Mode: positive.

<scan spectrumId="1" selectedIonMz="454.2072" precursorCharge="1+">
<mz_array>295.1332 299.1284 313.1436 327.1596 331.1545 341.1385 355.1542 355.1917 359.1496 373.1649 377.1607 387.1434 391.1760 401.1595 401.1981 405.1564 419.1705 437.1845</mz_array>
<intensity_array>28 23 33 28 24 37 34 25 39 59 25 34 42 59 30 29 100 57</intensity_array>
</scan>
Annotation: Ion C22H32NO9+, likely [M+NH4]+ of C22H28O9; structure open. Eluted at 369 s.

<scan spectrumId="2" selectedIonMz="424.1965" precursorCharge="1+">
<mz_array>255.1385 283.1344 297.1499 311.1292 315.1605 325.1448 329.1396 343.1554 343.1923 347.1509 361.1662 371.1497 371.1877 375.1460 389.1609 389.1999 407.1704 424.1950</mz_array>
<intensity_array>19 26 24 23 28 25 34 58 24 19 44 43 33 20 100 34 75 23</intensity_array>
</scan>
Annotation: Ion C21H30NO8+, likely [M+NH4]+ of C21H26O8; structure open. Eluted at 369 s.

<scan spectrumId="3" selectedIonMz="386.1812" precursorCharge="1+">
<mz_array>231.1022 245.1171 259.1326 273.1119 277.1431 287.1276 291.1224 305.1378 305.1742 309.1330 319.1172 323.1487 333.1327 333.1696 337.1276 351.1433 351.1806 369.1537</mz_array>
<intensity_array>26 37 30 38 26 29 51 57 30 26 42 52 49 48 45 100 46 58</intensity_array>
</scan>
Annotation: Composition C18H28NO8+; not identified further. Eluted at 370 s.

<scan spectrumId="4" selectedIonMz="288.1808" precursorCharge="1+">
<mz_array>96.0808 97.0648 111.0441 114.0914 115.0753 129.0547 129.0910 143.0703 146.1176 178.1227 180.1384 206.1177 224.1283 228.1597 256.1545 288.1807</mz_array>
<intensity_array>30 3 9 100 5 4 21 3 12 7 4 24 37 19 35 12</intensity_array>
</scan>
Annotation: Ion C14H26NO5+, likely [M+H]+ of C14H25NO5; structure open. Likely class: Fatty Acyls. Eluted at 370 s.
Chance of each structure for C14H25NO5 [M+H]+: COC(=O)CCCCCNC(=O)CCCCCC(=O)O (in silico) 0.10; COC(=O)CCCCCNC(=O)CCCCC(=O)OC (in silico) 0.05; none of these 0.85

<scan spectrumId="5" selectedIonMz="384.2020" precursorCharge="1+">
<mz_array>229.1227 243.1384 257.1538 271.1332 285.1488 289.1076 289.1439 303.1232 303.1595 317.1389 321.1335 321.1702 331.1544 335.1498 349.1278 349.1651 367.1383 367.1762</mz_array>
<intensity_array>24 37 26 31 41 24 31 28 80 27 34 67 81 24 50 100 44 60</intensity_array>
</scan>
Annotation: Ion C19H30NO7+, likely [M+NH4]+ of C19H26O7; structure open. Eluted at 371 s.

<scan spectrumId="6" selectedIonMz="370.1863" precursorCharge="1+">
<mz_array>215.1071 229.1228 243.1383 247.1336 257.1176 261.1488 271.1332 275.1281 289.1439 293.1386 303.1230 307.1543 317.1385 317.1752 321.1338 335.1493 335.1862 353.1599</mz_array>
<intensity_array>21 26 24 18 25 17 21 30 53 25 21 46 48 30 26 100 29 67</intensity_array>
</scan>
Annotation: Ion C18H28NO7+, likely [M+NH4]+ of C18H24O7; structure open. Eluted at 372 s.

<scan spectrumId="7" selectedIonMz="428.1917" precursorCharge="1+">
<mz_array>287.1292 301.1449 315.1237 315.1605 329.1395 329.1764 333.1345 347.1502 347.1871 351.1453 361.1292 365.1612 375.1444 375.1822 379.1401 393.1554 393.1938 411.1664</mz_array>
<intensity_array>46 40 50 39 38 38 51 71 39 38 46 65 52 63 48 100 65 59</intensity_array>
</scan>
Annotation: Ion C20H30NO9+, likely [M+NH4]+ of C20H26O9; structure open. Eluted at 372 s.

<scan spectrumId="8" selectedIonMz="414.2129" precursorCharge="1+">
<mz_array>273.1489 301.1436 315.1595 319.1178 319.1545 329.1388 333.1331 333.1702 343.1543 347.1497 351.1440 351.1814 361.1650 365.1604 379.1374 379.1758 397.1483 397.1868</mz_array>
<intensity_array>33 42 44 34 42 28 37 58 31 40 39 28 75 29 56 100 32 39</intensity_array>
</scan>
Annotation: Ion C20H32NO8+, likely [M+NH4]+ of C20H28O8; structure open. Eluted at 372 s.

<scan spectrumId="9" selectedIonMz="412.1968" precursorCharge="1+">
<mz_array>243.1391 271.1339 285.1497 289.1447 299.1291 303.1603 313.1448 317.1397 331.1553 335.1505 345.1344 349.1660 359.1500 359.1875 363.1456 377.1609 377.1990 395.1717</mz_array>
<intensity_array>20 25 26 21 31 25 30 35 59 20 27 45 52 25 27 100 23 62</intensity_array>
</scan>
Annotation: Ion C20H30NO8+, likely [M+NH4]+ of C20H26O8; structure open. Eluted at 373 s.

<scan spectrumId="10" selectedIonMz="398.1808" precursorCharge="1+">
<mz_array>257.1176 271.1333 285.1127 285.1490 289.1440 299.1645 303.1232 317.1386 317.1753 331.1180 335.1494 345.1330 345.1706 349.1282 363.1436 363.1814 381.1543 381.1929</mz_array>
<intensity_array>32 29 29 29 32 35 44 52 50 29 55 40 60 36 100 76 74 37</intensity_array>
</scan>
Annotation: Ion C19H28NO8+, likely [M+NH4]+ of C19H24O8; structure open. Eluted at 373 s.

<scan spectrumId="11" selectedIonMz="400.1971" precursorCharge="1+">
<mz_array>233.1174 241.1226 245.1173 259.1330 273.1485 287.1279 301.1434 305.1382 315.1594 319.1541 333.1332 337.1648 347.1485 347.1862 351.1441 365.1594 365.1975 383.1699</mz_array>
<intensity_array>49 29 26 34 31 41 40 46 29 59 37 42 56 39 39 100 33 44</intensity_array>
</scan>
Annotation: Ion C19H30NO8+, likely [M+NH4]+ of C19H26O8; structure open. Eluted at 373 s.

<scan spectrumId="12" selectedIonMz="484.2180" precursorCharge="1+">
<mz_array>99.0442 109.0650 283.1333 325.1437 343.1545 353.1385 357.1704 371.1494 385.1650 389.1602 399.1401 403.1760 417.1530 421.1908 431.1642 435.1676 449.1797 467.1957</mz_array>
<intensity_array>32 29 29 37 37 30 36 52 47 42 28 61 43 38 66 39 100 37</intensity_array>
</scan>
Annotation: Composition C23H34NO10+; not identified further. Eluted at 374 s.

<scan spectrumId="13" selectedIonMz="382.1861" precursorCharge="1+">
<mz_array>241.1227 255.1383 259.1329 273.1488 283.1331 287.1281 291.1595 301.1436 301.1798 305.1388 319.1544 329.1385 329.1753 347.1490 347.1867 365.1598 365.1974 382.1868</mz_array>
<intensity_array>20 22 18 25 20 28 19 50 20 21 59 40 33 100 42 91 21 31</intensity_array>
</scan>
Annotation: Composition C19H28NO7+; not identified further. Eluted at 374 s.

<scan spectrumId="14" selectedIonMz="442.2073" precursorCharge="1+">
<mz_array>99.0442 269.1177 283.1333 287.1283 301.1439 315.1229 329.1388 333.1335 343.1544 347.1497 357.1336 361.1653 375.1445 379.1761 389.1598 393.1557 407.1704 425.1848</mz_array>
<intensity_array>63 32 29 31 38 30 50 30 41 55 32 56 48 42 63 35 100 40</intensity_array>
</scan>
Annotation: Ion C21H32NO9+, likely [M+NH4]+ of C21H28O9; structure open. Eluted at 374 s.

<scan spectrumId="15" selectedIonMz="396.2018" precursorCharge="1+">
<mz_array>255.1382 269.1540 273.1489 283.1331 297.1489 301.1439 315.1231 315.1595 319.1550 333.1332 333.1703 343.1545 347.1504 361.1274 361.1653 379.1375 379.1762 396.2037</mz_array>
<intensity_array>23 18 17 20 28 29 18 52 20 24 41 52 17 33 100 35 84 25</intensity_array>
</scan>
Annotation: Ion C20H30NO7+, likely [M+NH4]+ of C20H26O7; structure open. Eluted at 376 s.

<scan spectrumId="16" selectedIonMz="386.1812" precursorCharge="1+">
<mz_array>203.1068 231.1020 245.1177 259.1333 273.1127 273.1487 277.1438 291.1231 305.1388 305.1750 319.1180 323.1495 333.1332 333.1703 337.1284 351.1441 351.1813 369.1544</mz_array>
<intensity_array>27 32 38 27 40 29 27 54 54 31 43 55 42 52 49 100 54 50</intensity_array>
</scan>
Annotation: Ion C18H28NO8+, likely [M+NH4]+ of C18H24O8; structure open. Eluted at 377 s.

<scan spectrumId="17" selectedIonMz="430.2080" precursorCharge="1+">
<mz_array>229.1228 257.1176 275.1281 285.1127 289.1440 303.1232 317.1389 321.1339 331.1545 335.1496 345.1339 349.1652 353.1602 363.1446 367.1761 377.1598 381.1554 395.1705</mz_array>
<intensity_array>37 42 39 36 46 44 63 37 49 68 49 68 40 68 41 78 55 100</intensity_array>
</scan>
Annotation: Ion C20H32NO9+, likely [M+NH4]+ of C20H28O9; structure open. Eluted at 377 s.

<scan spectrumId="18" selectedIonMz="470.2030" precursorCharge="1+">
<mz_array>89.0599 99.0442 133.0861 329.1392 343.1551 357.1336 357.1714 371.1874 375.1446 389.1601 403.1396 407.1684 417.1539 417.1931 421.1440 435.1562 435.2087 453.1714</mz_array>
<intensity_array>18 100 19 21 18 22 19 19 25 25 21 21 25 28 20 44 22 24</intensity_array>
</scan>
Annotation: Ion C22H32NO10+, likely [M+NH4]+ of C22H28O10; structure open. Eluted at 378 s.

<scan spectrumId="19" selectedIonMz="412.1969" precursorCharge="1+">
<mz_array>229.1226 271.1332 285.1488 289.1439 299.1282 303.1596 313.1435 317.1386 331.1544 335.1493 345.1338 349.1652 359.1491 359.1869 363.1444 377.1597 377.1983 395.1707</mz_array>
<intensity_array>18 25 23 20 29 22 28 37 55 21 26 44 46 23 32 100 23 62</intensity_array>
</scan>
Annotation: Ion C20H30NO8+, likely [M+NH4]+ of C20H26O8; structure open. Eluted at 378 s.

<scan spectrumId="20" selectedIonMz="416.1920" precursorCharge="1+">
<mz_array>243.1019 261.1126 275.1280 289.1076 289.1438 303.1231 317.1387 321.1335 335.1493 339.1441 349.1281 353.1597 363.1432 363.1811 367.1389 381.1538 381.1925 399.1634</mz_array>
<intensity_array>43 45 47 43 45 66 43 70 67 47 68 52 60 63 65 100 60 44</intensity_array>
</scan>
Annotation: Ion C19H30NO9+, likely [M+NH4]+ of C19H26O9; structure open. Eluted at 378 s.

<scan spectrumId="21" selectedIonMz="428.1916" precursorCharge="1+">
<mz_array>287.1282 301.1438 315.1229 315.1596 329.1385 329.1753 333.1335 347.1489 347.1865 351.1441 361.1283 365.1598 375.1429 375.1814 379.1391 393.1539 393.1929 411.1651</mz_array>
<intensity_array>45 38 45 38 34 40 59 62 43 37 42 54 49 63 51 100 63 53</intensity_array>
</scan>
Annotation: Ion C20H30NO9+, likely [M+NH4]+ of C20H26O9; structure open. Eluted at 379 s.

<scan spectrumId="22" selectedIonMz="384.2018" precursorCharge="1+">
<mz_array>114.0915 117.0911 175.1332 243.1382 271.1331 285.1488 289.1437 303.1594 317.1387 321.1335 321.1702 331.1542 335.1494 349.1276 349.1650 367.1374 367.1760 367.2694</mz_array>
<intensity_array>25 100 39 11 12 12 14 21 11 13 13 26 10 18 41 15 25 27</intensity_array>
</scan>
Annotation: Composition C19H30NO7+; not identified further. Eluted at 379 s.

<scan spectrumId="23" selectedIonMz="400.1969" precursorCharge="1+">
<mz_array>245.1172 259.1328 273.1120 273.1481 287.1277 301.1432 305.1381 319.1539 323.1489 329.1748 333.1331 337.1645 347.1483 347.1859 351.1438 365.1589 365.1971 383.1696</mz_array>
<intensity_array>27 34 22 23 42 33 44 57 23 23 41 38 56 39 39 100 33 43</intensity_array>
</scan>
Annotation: Ion C19H30NO8+, likely [M+NH4]+ of C19H26O8; structure open. Eluted at 379 s.

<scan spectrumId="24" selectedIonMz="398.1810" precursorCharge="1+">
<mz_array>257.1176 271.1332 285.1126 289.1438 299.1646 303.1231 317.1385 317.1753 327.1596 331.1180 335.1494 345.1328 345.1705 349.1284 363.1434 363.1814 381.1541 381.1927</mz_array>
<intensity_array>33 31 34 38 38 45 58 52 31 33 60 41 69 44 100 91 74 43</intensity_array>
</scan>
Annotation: Ion C19H28NO8+, likely [M+NH4]+ of C19H24O8; structure open. Eluted at 379 s.

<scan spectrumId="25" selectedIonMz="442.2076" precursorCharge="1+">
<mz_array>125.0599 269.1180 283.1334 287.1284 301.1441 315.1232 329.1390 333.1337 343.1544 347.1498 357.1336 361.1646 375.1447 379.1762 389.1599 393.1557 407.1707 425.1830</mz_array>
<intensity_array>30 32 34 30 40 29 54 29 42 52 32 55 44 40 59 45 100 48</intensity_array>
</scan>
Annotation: Ion C21H32NO9+, likely [M+NH4]+ of C21H28O9; structure open. Eluted at 380 s.

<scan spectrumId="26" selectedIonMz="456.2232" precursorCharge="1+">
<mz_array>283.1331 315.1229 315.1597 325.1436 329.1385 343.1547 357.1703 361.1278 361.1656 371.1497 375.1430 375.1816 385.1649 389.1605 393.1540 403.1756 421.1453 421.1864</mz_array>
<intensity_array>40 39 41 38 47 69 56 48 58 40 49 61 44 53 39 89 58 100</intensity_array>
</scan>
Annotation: Ion C22H34NO9+, likely [M+NH4]+ of C22H30O9; structure open. Eluted at 381 s.

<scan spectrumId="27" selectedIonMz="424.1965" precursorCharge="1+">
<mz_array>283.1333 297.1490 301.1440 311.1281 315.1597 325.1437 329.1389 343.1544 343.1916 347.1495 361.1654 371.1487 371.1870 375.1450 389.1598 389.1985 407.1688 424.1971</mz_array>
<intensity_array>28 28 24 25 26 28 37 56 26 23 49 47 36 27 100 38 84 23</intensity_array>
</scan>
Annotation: Ion C21H30NO8+, likely [M+NH4]+ of C21H26O8; structure open. Eluted at 384 s.

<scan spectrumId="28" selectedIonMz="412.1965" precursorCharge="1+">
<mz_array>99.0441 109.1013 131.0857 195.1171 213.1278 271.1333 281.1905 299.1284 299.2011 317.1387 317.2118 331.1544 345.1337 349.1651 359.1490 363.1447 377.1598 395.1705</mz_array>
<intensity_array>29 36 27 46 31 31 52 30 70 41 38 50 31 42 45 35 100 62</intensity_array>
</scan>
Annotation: Ion C20H30NO8+, likely [M+NH4]+ of C20H26O8; structure open. Eluted at 384 s.

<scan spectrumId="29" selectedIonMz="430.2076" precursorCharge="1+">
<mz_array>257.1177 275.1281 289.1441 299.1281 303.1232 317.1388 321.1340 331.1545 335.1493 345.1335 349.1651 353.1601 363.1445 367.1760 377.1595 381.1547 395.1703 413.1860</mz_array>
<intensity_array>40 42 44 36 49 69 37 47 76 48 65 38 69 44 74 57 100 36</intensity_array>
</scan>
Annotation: Ion C20H32NO9+, likely [M+NH4]+ of C20H28O9; structure open. Eluted at 384 s.

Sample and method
Source given for the study: environmental samples
Mass spectrometer: Q Exactive
Study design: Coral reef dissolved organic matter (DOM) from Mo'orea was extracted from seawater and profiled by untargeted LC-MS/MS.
Method: Q Exactive LC-MS/MS, PPL extract
Material: seawater DOM (PPL extract)
Setting: coral reef, Mo'orea
Title: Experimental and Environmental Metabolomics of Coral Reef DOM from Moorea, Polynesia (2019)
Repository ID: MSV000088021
